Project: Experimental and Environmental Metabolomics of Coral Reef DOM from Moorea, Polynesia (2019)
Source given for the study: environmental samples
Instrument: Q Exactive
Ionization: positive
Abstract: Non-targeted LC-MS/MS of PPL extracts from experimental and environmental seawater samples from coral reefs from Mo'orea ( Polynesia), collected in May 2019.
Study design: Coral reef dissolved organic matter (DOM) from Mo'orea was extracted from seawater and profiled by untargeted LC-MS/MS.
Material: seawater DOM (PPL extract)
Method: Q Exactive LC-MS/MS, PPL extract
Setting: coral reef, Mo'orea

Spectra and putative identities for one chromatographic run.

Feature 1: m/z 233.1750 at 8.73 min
116.0530	13
135.0806	20	C9H11O+ (C3H14O3 lost)
145.1015	12	C11H13+ (CH12O4 lost)
159.0808	9
159.1169	12
160.0252	13
171.1382	100	C10H19O2+ (C2H6O2 lost)
173.0963	13
173.1329	12
177.0913	38
187.1117	8
205.1226	12
215.1074	10
215.1434	11
-> Likely formula C12H24O4 ([M+H]+, ion C12H25O4+). Confidence 0.97.

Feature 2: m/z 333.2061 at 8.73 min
93.0700	33	C7H9+
95.0856	37	C7H11+
107.0855	39	C8H11+
109.1014	31	C8H13+
119.0857	38	C9H11+
145.1013	38	C11H13+
149.0963	34	C10H13O+
157.1012	35	C12H13+
231.1382	41	C15H19O2+
273.1490	33	C17H21O3+ (C3H8O lost)
297.1856	37	C20H25O2+ (2 H2O lost)
315.1597	42
315.1960	77	C20H27O3+ (H2O lost)
333.2063	100	C20H29O4+ (precursor)
-> Ion formula C20H29O4+; adduct and structure open. Confidence 1.00.

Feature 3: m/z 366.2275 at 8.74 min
107.0857	26	C8H11+
133.1012	24	C10H13+
271.1333	29	C17H19O3+ (C3H13NO2 lost)
271.1698	28	C18H23O2+ (C2H9NO3 lost)
285.1852	53	C19H25O2+ (CH7NO3 lost)
289.1798	28	C18H25O3+ (C2H7NO2 lost)
303.1594	34	C18H23O4+ (C2H9NO lost)
303.1959	36	C19H27O3+ (CH5NO2 lost)
313.1802	44	C20H25O3+ (2 H2O + NH3 lost)
317.1384	32
331.1539	44
331.1909	100	C20H27O4+ (H2O + NH3 lost)
349.1642	52
349.2018	83	C20H29O5+ (NH3 lost)
-> Likely formula C20H28O5 ([M+NH4]+, ion C20H32NO5+). Confidence 0.97.

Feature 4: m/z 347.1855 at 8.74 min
121.1013	52	C9H13+
133.1014	22	C10H13+
159.1171	32	C12H15+
161.1325	24	C12H17+
199.1486	18	C15H19+
205.1226	21	C13H17O2+
221.1539	38	C14H21O2+
229.1231	19	C15H17O2+
241.1592	19	C17H21O+
245.1544	23	C16H21O2+
269.1538	23	C18H21O2+ (C2H6O3 lost)
287.1647	23	C18H23O3+ (C2H4O2 lost)
329.1750	35	C20H25O4+ (H2O lost)
347.1852	100	C20H27O5+ (precursor)
-> Ion formula C20H27O5+; adduct and structure open. Confidence 1.00.

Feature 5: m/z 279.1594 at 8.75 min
95.0857	19	C7H11+
123.0806	50	C8H11O+
139.0755	100	C8H11O2+
159.1171	36	C12H15+
163.1331	22	C8H19O3+
164.1365	27
173.1324	19	C13H17+
177.1276	43	C12H17O+
183.1020	32	C10H15O3+ (C6H8O lost)
201.1276	57	C14H17O+ (C2H6O3 lost)
215.1434	19	C15H19O+ (CH2O2 + H2O lost)
219.1382	22	C14H19O2+ (C2H4O2 lost)
261.1492	40	C16H21O3+ (H2O lost)
279.1595	58	C16H23O4+ (precursor)
-> Ion formula C16H23O4+; adduct and structure open. Confidence 1.00.

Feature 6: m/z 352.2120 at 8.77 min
86.0966	89
121.1014	32	C9H13+
165.0913	42	C10H13O2+
229.1588	31	C16H21O+
257.1538	28	C17H21O2+ (C2H9NO3 lost)
271.1697	37	C18H23O2+ (CH7NO3 lost)
289.1802	43	C18H25O3+ (CH5NO2 lost)
299.1646	31	C19H23O3+ (2 H2O + NH3 lost)
299.2012	30
317.1752	81	C19H25O4+ (H2O + NH3 lost)
317.2116	36
335.1487	29
335.1859	100	C19H27O5+ (NH3 lost)
352.2139	89	C19H30NO5+ (precursor)
-> Ion formula C19H30NO5+; adduct and structure open. Confidence 1.00.

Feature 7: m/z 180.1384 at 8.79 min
110.0601	1	C6H8NO+ (C5H10 lost)
111.0681	1
124.0758	18	C7H10NO+ (C4H8 lost)
136.0758	1	C8H10NO+ (C3H8 lost)
137.0836	14	C8H11NO+•
138.0914	2	C8H12NO+ (C3H6 lost)
180.1384	100	C11H18NO+ (precursor)
-> Ion formula C11H18NO+; adduct and structure open. Confidence 1.00.

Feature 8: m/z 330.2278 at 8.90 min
95.0493	77	C6H7O+
109.1013	21	C8H13+
121.1014	17	C9H13+
123.0805	17	C8H11O+
147.1169	17	C11H15+
149.0965	14	C10H13O+
172.1336	18	C9H18NO2+
221.1174	20
221.1531	15	C14H21O2+
249.1854	46	C16H25O2+ (CH7NO3 lost)
263.1646	100	C16H23O3+ (CH9NO2 lost)
267.1959	50	C16H27O3+ (CH5NO2 lost)
277.1804	52	C17H25O3+ (2 H2O + NH3 lost)
295.1909	59	C17H27O4+ (H2O + NH3 lost)
-> Likely formula C17H28O5 ([M+NH4]+, ion C17H32NO5+). Confidence 0.99.

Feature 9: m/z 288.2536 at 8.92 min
88.0758	100	C4H10NO+
106.0863	34	C4H12NO2+
227.2008	53	C14H27O2+ (C2H7NO lost)
288.2538	35	C16H34NO3+ (precursor)
-> Lauryl diethanolamide, C16H33NO3, [M+H]+, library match (level 2). SMILES CCCCCCCCCCCC(=O)N(CCO)CCO Chain isomers are possible. Compound class: Fatty Acyls.

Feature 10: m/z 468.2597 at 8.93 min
81.0702	18	C6H9+
93.0700	20	C7H9+
107.0857	25	C8H11+
109.1012	23	C8H13+
123.0807	19	C8H11O+
131.0857	22	C10H11+
133.1011	19	C10H13+
145.1017	23	C11H13+
155.1432	28	C10H19O+
173.1324	38	C13H17+
233.1540	100	C15H21O2+
373.2040	18
401.1993	19
433.2233	28	C24H33O7+ (H2O + NH3 lost)
-> Likely formula C24H34O8 ([M+NH4]+, ion C24H38NO8+). Confidence 0.97.

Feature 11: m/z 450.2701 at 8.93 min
81.0702	26	C6H9+
83.0857	29	C6H11+
97.1013	33	C7H13+
107.0857	24	C8H11+
109.1014	21	C8H13+
111.0806	28	C7H11O+
125.0963	55	C8H13O+
189.1124	49	C9H17O4+
213.1114	26	C11H17O4+
227.1277	100	C12H19O4+
245.1378	59	C12H21O5+
301.2037	25	C19H27NO2+•
415.2368	100
433.2262	25
-> Ion formula C21H40NO9+; adduct and structure open. Confidence 1.00.

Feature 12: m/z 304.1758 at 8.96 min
107.0856	22	C8H11+
113.0597	3
135.0806	66	C9H11O+
163.0755	100	C10H11O2+
167.1069	16	C10H15O2+
177.0911	4
195.1018	66	C11H15O3+
209.1534	3
223.0967	15	C12H15O4+ (C2H11NO2 lost)
227.1280	48	C12H19O4+ (C2H7NO2 lost)
255.1230	53	C13H19O5+ (CH7NO lost)
-> Likely formula C14H22O6 ([M+NH4]+, ion C14H26NO6+). Confidence 0.99.
